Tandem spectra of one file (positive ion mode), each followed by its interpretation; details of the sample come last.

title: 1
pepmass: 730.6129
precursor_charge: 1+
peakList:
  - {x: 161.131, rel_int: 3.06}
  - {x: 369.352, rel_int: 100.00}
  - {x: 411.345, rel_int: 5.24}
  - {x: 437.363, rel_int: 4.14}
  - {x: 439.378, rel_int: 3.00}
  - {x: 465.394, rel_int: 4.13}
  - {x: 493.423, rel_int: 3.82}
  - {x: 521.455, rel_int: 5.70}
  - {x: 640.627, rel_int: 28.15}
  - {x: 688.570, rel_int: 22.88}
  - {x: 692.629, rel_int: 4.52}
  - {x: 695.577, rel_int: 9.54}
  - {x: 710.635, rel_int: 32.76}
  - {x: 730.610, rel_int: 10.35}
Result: Ion formula C49H80NO3+; adduct and structure open. Eluted at 552 s.
Annotated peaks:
  730.610: precursor
  695.577: C49H75O2+
  688.570: C46H74NO3+
  369.352: C27H45+

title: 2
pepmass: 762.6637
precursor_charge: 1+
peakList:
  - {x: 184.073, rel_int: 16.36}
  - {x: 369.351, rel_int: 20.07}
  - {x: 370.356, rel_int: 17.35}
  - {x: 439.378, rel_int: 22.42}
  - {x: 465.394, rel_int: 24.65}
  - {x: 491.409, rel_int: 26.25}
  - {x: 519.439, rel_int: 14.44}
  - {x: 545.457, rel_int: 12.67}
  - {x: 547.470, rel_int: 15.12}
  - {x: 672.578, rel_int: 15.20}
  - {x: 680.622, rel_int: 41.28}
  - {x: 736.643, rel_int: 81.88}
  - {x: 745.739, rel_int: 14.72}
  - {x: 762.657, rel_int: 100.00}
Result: Ion formula C47H88NO6+; adduct and structure open. Class: Glycerolipids. Eluted at 558 s.
Annotated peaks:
  762.657: precursor
  736.643: C45H86NO6+
  680.622: C42H82NO5+
  547.470: C35H63O4+
  545.457: C35H61O4+
  519.439: C33H59O4+
  491.409: C31H55O4+
  465.394: C29H53O4+
  439.378: C27H51O4+
  369.351: C27H45+

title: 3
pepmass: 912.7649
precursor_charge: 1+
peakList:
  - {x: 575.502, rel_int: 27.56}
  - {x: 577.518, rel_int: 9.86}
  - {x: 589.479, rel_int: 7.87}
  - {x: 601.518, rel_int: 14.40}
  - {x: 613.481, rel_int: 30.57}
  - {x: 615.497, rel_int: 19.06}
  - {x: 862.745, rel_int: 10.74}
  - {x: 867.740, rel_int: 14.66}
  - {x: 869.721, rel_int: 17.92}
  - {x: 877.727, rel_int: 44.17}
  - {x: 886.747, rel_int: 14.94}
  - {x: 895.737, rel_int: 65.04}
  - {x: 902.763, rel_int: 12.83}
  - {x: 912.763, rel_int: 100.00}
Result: Ion formula C55H103NNaO7+; adduct and structure open. Another ion of the same compound would help confirm this. Eluted at 558 s.
Annotated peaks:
  912.763: precursor
  895.737: C55H100NaO7+
  869.721: C53H98NaO7+
  867.740: C54H100NaO6+
  613.481: C37H66NaO5+

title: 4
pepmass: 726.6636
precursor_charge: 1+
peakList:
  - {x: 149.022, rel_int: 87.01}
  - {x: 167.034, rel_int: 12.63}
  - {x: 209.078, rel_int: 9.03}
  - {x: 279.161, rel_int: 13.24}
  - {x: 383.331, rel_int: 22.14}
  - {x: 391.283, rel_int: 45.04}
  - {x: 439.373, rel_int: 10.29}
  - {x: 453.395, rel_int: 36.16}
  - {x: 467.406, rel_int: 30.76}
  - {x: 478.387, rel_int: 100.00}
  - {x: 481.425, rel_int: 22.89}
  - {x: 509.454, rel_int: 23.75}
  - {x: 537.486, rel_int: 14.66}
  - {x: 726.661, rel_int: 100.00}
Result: triacylglycerol; TG 41:0; C44H84O6; [M+NH4]+. Eluted at 578 s.
Annotated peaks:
  726.661: precursor
  537.486: C34H65O4+
  509.454: C32H61O4+
  481.425: C30H57O4+
  467.406: C29H55O4+
  453.395: C28H53O4+
  391.283: C24H39O4+
  383.331: C27H43O+
  167.034: C8H7O4+

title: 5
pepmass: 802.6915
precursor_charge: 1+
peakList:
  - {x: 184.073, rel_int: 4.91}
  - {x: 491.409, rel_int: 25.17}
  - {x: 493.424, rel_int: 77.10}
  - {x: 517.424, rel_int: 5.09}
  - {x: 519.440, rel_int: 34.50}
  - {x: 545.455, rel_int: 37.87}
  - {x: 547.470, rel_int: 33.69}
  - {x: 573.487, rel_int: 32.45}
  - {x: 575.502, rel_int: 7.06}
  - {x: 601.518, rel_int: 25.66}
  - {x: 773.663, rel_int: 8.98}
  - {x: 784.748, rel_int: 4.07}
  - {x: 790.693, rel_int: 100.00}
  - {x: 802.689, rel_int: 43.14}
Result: Ion formula C50H92NO6+; adduct and structure open. Eluted at 578 s.
Annotated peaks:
  802.689: precursor
  773.663: C49H89O6+
  601.518: C39H69O4+
  575.502: C37H67O4+
  573.487: C37H65O4+
  547.470: C35H63O4+
  545.455: C35H61O4+
  519.440: C33H59O4+
  517.424: C33H57O4+
  493.424: C31H57O4+
  491.409: C31H55O4+

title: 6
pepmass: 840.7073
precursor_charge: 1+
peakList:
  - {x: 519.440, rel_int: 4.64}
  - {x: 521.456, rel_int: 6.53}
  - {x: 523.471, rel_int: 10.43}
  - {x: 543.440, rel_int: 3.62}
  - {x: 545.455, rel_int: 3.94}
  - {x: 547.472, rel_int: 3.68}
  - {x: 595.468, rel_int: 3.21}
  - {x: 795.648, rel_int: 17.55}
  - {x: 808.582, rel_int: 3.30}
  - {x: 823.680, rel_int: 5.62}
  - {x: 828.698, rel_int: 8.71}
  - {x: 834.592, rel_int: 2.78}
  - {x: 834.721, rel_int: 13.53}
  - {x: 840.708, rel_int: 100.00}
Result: [M+NH4]+ of TG 50:6, C53H90O6 (rule-based lipid annotation). Eluted at 580 s.
Annotated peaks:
  840.708: precursor
  823.680: C53H91O6+
  795.648: C51H87O6+
  595.468: C39H63O4+
  547.472: C35H63O4+
  545.455: C35H61O4+
  543.440: C35H59O4+
  523.471: C33H63O4+
  521.456: C33H61O4+
  519.440: C33H59O4+

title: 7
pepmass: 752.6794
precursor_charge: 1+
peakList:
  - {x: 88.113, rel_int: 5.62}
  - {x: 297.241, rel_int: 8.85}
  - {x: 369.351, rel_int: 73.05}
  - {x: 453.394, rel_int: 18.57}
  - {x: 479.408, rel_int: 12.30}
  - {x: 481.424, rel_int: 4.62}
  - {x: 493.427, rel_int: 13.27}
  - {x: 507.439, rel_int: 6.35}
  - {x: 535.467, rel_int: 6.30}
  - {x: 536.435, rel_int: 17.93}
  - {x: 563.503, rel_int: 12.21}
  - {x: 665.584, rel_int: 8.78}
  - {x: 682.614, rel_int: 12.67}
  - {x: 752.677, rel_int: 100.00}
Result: Lipid: TG 43:1 (C46H86O6, [M+NH4]+). Sum composition; the individual chains are not resolved. Eluted at 582 s.
Annotated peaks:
  752.677: precursor
  682.614: C45H80NO3+
  563.503: C36H67O4+
  535.467: C34H63O4+
  507.439: C32H59O4+
  493.427: C31H57O4+
  481.424: C30H57O4+
  479.408: C30H55O4+
  453.394: C28H53O4+
  369.351: C27H45+
  297.241: C18H33O3+
  88.113: C5H14N+

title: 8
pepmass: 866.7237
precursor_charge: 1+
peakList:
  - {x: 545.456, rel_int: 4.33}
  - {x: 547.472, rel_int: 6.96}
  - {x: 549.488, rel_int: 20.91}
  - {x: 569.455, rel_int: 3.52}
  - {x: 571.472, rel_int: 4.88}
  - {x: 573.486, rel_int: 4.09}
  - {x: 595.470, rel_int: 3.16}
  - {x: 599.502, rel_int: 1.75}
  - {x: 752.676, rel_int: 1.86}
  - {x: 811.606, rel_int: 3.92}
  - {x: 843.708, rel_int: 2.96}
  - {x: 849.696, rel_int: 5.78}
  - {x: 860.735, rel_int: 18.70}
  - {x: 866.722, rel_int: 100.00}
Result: Level 3: TG 52:7 | C55H92O6 | [M+NH4]+. Eluted at 583 s.
Annotated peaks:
  866.722: precursor
  849.696: C55H93O6+
  752.676: C46H90NO6+
  599.502: C39H67O4+
  595.470: C39H63O4+
  573.486: C37H65O4+
  571.472: C37H63O4+
  569.455: C37H61O4+
  549.488: C35H65O4+
  547.472: C35H63O4+
  545.456: C35H61O4+

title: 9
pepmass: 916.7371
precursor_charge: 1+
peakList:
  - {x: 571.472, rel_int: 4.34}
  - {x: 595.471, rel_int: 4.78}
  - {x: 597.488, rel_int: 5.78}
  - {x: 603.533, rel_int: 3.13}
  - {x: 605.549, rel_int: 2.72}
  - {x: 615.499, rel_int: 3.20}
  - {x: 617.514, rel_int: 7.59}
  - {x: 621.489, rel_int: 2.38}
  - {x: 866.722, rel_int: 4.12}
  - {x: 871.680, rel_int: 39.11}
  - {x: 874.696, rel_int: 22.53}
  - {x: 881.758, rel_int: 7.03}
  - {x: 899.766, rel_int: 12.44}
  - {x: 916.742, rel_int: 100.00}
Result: Ion formula C59H98NO6+; adduct and structure open. Eluted at 584 s.
Annotated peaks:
  916.742: precursor
  874.696: C56H92NO6+
  871.680: C57H91O6+
  866.722: C55H96NO6+
  621.489: C41H65O4+
  617.514: C39H69O5+
  615.499: C39H67O5+
  605.549: C39H73O4+
  603.533: C39H71O4+
  597.488: C39H65O4+
  595.471: C39H63O4+
  571.472: C37H63O4+

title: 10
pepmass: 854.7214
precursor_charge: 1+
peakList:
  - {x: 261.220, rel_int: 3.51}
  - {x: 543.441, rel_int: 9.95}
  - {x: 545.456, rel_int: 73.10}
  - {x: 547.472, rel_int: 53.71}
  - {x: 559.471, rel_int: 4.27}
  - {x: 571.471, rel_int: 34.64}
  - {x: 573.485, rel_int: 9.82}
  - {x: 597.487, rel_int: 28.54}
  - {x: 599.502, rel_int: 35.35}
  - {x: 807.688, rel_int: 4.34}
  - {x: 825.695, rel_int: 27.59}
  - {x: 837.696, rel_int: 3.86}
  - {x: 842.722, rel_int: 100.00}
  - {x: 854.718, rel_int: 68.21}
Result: Ion formula C54H96NO6+; adduct and structure open. Eluted at 585 s.
Annotated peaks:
  854.718: precursor
  825.695: C53H93O6+
  807.688: C53H91O5+
  599.502: C39H67O4+
  597.487: C39H65O4+
  573.485: C37H65O4+
  571.471: C37H63O4+
  559.471: C36H63O4+
  547.472: C35H63O4+
  545.456: C35H61O4+
  543.441: C35H59O4+

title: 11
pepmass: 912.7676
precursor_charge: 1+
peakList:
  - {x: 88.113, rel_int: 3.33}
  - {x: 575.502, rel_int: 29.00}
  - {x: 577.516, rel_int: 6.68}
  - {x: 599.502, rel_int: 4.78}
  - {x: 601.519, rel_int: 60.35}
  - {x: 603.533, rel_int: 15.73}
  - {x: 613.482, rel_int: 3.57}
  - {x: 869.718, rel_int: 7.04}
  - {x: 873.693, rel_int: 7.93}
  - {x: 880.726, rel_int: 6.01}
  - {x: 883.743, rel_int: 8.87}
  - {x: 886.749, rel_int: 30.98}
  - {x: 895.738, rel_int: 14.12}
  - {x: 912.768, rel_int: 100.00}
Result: Ion formula C57H102NO7+; adduct and structure open. Eluted at 591 s.
Annotated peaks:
  912.768: precursor
  895.738: C57H99O7+
  886.749: C55H100NO7+
  883.743: C56H99O7+
  869.718: C55H97O7+
  613.482: C39H65O5+
  603.533: C39H71O4+
  601.519: C39H69O4+
  599.502: C39H67O4+
  577.516: C37H69O4+
  575.502: C37H67O4+

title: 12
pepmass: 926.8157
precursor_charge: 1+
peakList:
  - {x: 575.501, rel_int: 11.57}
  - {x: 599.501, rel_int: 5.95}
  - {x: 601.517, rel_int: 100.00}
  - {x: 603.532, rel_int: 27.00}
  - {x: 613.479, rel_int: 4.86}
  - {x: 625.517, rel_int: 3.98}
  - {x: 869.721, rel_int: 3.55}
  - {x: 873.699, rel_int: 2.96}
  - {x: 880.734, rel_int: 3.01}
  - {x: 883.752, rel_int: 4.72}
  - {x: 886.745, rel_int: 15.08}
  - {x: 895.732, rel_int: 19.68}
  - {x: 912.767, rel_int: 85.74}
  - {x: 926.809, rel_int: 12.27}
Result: C59H108NO6+; most likely C59H104O6 as [M+NH4]+. No structure assigned. Eluted at 592 s.
Annotated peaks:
  926.809: precursor
  613.479: C39H65O5+
  603.532: C39H71O4+
  601.517: C39H69O4+
  599.501: C39H67O4+
  575.501: C37H67O4+

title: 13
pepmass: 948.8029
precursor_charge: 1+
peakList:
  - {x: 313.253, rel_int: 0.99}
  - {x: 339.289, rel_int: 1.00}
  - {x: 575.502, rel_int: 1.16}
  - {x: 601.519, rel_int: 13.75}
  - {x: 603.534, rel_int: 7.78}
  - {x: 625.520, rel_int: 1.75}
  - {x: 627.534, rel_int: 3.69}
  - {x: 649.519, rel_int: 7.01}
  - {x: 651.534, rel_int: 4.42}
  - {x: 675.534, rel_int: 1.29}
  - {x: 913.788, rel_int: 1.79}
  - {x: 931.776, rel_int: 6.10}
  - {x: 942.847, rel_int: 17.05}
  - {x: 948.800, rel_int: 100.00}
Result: Lipid: TG 58:8 (C61H102O6, [M+NH4]+). Eluted at 619 s.
Annotated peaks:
  948.800: precursor
  931.776: C61H103O6+
  675.534: C45H71O4+
  651.534: C43H71O4+
  649.519: C43H69O4+
  627.534: C41H71O4+
  625.520: C41H69O4+
  603.534: C39H71O4+
  601.519: C39H69O4+
  575.502: C37H67O4+
  339.289: C21H39O3+
  313.253: C22H33O+

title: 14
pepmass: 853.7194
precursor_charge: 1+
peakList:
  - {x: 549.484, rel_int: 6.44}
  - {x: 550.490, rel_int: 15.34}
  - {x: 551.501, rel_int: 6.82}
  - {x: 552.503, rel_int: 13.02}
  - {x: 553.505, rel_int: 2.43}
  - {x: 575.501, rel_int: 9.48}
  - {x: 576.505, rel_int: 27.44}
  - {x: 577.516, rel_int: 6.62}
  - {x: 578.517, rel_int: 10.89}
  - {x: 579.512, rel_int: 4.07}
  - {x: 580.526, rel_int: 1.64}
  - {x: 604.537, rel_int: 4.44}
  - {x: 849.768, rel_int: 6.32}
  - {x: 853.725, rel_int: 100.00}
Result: Tentative composition C53H98NaO6+. Eluted at 626 s.
Annotated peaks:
  853.725: precursor
  579.512: C38H68NaO2+

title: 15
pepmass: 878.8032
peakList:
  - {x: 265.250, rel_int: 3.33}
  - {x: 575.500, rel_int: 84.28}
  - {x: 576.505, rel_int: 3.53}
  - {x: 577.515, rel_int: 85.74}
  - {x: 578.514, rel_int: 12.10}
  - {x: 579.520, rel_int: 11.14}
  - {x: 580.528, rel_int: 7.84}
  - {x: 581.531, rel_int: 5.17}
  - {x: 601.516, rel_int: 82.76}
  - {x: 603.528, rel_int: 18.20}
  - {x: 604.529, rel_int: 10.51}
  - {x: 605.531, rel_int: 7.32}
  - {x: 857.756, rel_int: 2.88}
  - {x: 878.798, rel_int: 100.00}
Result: No annotation. Eluted at 626 s.

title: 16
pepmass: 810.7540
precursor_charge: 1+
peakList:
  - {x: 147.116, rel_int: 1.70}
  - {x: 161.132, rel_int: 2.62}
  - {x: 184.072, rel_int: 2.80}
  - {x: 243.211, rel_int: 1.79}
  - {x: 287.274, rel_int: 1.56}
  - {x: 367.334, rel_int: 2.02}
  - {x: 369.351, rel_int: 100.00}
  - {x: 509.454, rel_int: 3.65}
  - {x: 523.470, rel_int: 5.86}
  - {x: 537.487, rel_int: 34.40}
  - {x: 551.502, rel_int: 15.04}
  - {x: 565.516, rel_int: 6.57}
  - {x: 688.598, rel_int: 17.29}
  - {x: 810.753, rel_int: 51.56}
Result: Lipid: TG 47:0 (C50H96O6, [M+NH4]+). Eluted at 628 s.
Annotated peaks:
  810.753: precursor
  565.516: C36H69O4+
  551.502: C35H67O4+
  537.487: C34H65O4+
  523.470: C33H63O4+
  369.351: C27H45+

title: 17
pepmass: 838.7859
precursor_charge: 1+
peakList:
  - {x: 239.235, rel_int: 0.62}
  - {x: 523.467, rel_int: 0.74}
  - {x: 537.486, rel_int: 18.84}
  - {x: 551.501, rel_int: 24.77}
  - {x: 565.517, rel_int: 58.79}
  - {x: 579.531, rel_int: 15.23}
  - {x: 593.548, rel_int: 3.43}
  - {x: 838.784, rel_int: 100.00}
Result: [M+NH4]+ of TG 49:0, C52H100O6 (rule-based lipid annotation). Eluted at 644 s.
Annotated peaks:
  838.784: precursor
  593.548: C38H73O4+
  579.531: C37H71O4+
  565.517: C36H69O4+
  551.501: C35H67O4+
  537.486: C34H65O4+

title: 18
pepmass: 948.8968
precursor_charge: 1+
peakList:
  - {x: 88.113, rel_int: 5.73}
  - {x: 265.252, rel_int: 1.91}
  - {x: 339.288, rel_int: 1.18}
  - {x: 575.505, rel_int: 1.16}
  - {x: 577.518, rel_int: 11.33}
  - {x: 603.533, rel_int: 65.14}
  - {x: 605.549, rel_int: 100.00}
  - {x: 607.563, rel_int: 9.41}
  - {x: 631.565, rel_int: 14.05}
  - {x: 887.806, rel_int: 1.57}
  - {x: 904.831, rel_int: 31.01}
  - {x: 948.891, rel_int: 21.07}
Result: Ion formula C60H118NO6+; adduct and structure open. Eluted at 654 s.
Annotated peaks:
  948.891: precursor
  904.831: C57H110NO6+
  607.563: C39H75O4+
  605.549: C39H73O4+
  577.518: C37H69O4+

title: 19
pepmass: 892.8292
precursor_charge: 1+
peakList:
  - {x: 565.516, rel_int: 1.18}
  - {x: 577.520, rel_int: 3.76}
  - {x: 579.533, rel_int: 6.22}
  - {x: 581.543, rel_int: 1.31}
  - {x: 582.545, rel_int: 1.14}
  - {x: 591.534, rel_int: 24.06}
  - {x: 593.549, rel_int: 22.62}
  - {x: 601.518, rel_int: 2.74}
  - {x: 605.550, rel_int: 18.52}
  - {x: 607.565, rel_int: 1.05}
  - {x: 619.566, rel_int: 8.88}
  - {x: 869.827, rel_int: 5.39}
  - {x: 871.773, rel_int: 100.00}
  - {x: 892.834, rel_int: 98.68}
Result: Lipid: TG 53:1 (C56H106O6, [M+NH4]+). Eluted at 659 s.
Annotated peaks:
  892.834: precursor
  619.566: C40H75O4+
  605.550: C39H73O4+
  593.549: C38H73O4+
  591.534: C38H71O4+
  579.533: C37H71O4+

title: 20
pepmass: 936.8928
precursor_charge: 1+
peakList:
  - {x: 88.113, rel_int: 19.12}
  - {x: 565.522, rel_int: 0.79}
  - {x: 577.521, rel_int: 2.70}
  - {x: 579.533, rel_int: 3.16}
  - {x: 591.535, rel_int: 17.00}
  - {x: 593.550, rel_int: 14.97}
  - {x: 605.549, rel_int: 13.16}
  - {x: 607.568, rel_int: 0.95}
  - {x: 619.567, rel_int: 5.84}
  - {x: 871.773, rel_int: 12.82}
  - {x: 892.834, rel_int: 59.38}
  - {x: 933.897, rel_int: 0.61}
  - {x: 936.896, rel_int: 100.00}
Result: Ion formula C59H118NO6+; adduct and structure open. Class: Glycerolipids. Eluted at 660 s.
Annotated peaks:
  936.896: precursor
  892.834: C56H110NO6+
  593.550: C38H73O4+
  579.533: C37H71O4+

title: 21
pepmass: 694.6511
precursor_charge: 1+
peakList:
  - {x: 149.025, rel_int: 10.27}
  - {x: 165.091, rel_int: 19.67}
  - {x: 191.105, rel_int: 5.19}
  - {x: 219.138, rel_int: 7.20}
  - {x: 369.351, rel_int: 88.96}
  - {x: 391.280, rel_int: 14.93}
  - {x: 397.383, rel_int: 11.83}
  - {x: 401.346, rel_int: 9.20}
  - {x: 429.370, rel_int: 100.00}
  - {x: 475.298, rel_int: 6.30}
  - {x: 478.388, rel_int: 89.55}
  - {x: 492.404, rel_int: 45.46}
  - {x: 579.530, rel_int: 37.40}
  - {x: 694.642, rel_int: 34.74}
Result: Level 3: CE 20:2 | C47H80O2 | [M+NH4]+. The chain is known only by its carbons and double bonds. Eluted at 668 s.
Annotated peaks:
  694.642: precursor
  429.370: C29H49O2+
  397.383: C29H49+
  369.351: C27H45+
  219.138: C14H19O2+
  165.091: C10H13O2+

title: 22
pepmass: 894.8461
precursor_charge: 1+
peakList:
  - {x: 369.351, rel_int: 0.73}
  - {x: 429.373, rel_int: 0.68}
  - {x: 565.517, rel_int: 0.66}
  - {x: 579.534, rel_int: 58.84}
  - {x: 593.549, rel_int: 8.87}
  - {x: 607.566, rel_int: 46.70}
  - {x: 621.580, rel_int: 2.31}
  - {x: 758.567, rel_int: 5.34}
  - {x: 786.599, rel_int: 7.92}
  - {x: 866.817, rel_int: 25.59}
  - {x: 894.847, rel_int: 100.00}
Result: Ion formula C56H112NO6+; adduct and structure open. Eluted at 668 s.
Annotated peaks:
  894.847: precursor
  866.817: C54H108NO6+
  607.566: C39H75O4+
  593.549: C38H73O4+
  579.534: C37H71O4+

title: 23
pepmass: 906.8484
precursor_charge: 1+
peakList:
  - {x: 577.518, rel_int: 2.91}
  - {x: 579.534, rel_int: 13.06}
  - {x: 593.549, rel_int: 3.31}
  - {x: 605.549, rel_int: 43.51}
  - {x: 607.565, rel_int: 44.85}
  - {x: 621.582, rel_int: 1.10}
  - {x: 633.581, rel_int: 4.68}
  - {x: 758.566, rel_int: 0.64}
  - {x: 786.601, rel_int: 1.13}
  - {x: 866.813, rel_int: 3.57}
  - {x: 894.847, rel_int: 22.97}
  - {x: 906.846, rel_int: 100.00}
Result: Ion formula C57H112NO6+; adduct and structure open. Eluted at 668 s.
Annotated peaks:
  906.846: precursor
  866.813: C54H108NO6+
  633.581: C41H77O4+
  607.565: C39H75O4+
  605.549: C39H73O4+
  593.549: C38H73O4+
  579.534: C37H71O4+
  577.518: C37H69O4+

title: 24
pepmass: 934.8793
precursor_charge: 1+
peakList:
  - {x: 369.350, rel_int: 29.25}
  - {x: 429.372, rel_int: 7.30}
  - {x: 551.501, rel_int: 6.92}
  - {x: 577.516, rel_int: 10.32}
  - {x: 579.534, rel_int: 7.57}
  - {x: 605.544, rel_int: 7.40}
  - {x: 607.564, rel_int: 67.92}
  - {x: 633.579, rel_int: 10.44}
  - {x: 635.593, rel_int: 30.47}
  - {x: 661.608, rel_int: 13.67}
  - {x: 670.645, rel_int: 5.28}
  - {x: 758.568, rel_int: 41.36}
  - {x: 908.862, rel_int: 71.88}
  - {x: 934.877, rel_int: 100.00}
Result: Ion formula C59H116NO6+; adduct and structure open. Eluted at 681 s.
Annotated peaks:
  934.877: precursor
  908.862: C57H114NO6+
  661.608: C43H81O4+
  635.593: C41H79O4+
  633.579: C41H77O4+
  607.564: C39H75O4+
  579.534: C37H71O4+
  577.516: C37H69O4+
  551.501: C35H67O4+
  429.372: C29H49O2+
  369.350: C27H45+

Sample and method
Species: Homo sapiens
Study design: Human plasma lipidomics after dietary interventions: a saturated versus monounsaturated fat diet for 4 weeks, or overfeeding for 2 weeks. Runs are mostly individual plasma samples plus reference pooled samples.
Material: plasma
Title: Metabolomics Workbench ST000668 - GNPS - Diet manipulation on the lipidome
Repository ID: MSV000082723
